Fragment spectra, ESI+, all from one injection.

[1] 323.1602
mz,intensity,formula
120.081,100,C8H10N+
180.102,54,C10H14NO2+
323.159,38,C16H23N2O5+ precursor
291.135,26,C15H19N2O4+ (loss of CH4O)
84.045,17,C4H6NO+
306.134,15,C16H20NO5+ (loss of NH3)
305.145,13,
263.140,13,C14H19N2O3+ (loss of C2H4O2)
121.065,11,C8H9O+
246.113,9,C14H16NO3+ (loss of C2H7NO2)
-> Ion C16H23N2O5+, likely [M+H]+ of C16H22N2O5; structure open. Likely class: Carboxylic acids and derivatives. (p = 0.95). RT = 4.6 min.
Ranked candidates for C16H22N2O5 [M+H]+: 0.19 COC(=O)C(N)CCC(=O)NC(Cc1ccccc1)C(=O)OC (in silico); 0.81 other

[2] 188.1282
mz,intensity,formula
139.075,100,C8H11O2+ (loss of CH7NO)
111.081,73,C7H11O+ (loss of C2H7NO2)
156.102,71,C8H14NO2+ (loss of CH4O)
83.086,66,C6H11+
174.113,59,C8H16NO3+ (loss of CH2)
128.107,32,C7H14NO+ (loss of C2H4O2)
157.086,22,C8H13O3+ (loss of CH5N)
138.091,17,C8H12NO+ (loss of CH6O2)
110.097,9,C7H12N+ (loss of C2H6O3)
93.070,8,C7H9+ (loss of C2H9NO3)
-> Ion C9H18NO3+, likely [M+H]+ of C9H17NO3; structure open. Likely class: Fatty Acyls. (p = 0.93). RT = 4.6 min.
Ranked candidates for C9H17NO3 [M+H]+: 0.35 methyl 8-amino-8-oxooctanoate, COC(=O)CCCCCCC(N)=O; 0.04 9-amino-9-oxononanoic acid, NC(=O)CCCCCCCC(=O)O; 0.61 other

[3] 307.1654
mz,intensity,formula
307.166,100,C16H23N2O4+ precursor
275.139,89,C15H19N2O3+ (loss of CH4O)
247.144,33,C14H19N2O2+ (loss of C2H4O2)
150.055,23,C8H8NO2+
219.114,21,C12H15N2O2+ (loss of C4H8O2)
257.129,18,C15H17N2O2+ (loss of CH6O2)
154.086,17,C8H12NO2+
122.060,16,C7H8NO+
262.144,16,C15H20NO3+ (loss of CH3NO)
290.138,14,
-> Composition C16H23N2O4+; not identified further. (p = 0.98). RT = 4.6 min

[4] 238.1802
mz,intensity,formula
238.181,100,C14H24NO2+ precursor
119.086,49,C9H11+
161.133,35,C12H17+ (loss of C2H7NO2)
133.101,15,
107.086,15,C8H11+
178.122,11,C11H16NO+ (loss of C3H8O)
220.133,10,
105.070,10,C8H9+
175.148,10,C13H19+ (loss of CH5NO2)
145.086,9,
-> Composition C14H24NO2+; not identified further. (p = 0.98). RT = 4.6 min

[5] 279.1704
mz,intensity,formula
180.102,100,C10H14NO2+ (loss of C5H9NO)
120.081,92,C8H10N+
279.170,21,C15H23N2O3+ precursor
132.102,7,C6H14NO2+
265.046,5,
163.075,5,C10H11O2+
219.151,4,
121.065,4,
262.144,3,
124.076,3,
-> Ion C15H23N2O3+, likely [M+H]+ of C15H22N2O3; structure open. Likely class: Carboxylic acids and derivatives. (p = 0.93). RT = 4.7 min

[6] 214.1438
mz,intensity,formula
153.091,100,C9H13O2+ (loss of C2H7NO)
111.045,55,C6H7O2+
140.071,22,C7H10NO2+ (loss of C4H10O)
141.000,19,
105.070,18,C8H9+
95.050,17,C6H7O+
112.076,17,C6H10NO+
154.086,16,C8H12NO2+ (loss of C3H8O)
179.106,15,C11H15O2+ (loss of H2O + NH3)
178.123,13,C11H16NO+ (loss of 2 H2O)
-> Composition C11H20NO3+; not identified further. (p = 1.00). RT = 4.7 min.
Ranked candidates for C11H16O3 [M+NH4]+: 0.12 Loliolide, CC1(C)CC(O)CC2(C)OC(=O)C=C12; 0.88 other

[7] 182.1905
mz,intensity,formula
182.191,100,C12H24N+ precursor
100.113,14,C6H14N+ (loss of C6H10)
164.107,9,
83.086,8,C6H11+ (loss of C6H13N)
150.055,4,
122.097,3,
136.112,2,
150.091,2,
140.107,1,
124.076,1,
-> Composition C12H24N+; not identified further. (p = 0.99). RT = 4.7 min

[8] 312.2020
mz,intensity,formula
163.133,100,C8H19O3+
107.071,32,C4H11O3+
89.060,27,C4H9O2+
101.097,8,C6H13O+
280.191,8,
198.113,7,C10H16NO3+
295.155,7,
277.143,5,
295.118,5,
294.203,3,
-> Ion C13H30NO7+, likely [M+NH4]+ of C13H26O7; structure open. (p = 0.92). RT = 4.7 min.
Ranked candidates for C13H26O7 [M+NH4]+: 0.11 CCCCOCCOCCOC1OCC(O)C(O)C1O (in silico); 0.89 other

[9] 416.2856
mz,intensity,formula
89.060,100,C4H9O2+
117.091,95,C6H13O2+
133.086,71,
161.117,22,C8H17O3+
399.259,19,C18H39O9+ (loss of NH3)
177.113,15,C8H17O4+
381.153,8,
95.050,7,C6H7O+
363.142,6,
399.160,6,
-> Ion C18H42NO9+, likely [M+NH4]+ of C18H38O9; structure open. Likely class: Organooxygen compounds. (p = 0.94). RT = 4.7 min

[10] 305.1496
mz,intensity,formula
305.149,100,C16H21N2O4+ precursor
273.124,30,C15H17N2O3+ (loss of CH4O)
164.071,26,C9H10NO2+
136.076,20,C8H10NO+
287.103,19,
245.129,17,C14H17N2O2+ (loss of C2H4O2)
287.136,15,
287.170,11,
107.050,10,C7H7O+
273.161,10,
-> Composition C16H21N2O4+; not identified further. This ion alone may not settle the call. (p = 0.98). RT = 4.8 min

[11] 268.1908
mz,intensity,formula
268.191,100,C15H26NO3+ precursor
218.154,18,C14H20NO+ (loss of CH6O2)
236.164,14,C14H22NO2+ (loss of CH4O)
236.092,4,
114.092,4,C6H12NO+
250.143,4,
250.179,3,
236.129,3,
233.117,3,
165.055,3,
-> Composition C15H26NO3+; not identified further. (p = 1.00). RT = 4.8 min

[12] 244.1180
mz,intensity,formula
212.092,100,C10H14NO4+ (loss of CH4O)
184.097,50,C9H14NO3+ (loss of C2H4O2)
79.055,13,C6H7+
124.076,12,C7H10NO+
150.091,10,C9H12NO+ (loss of C2H6O4)
93.070,9,C7H9+
178.123,9,
156.102,8,C8H14NO2+ (loss of C3H4O3)
94.066,7,C6H8N+
168.102,7,C9H14NO2+ (loss of C2H4O3)
-> Ion C11H18NO5+, likely [M+H]+ of C11H17NO5; structure open. (p = 0.94). RT = 4.8 min

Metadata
Source given for the study: environmental samples
MS platform: Q Exactive
Setting: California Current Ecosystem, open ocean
Material: seawater dissolved organic matter
Extract: solid-phase extraction, PPL cartridge
Dataset: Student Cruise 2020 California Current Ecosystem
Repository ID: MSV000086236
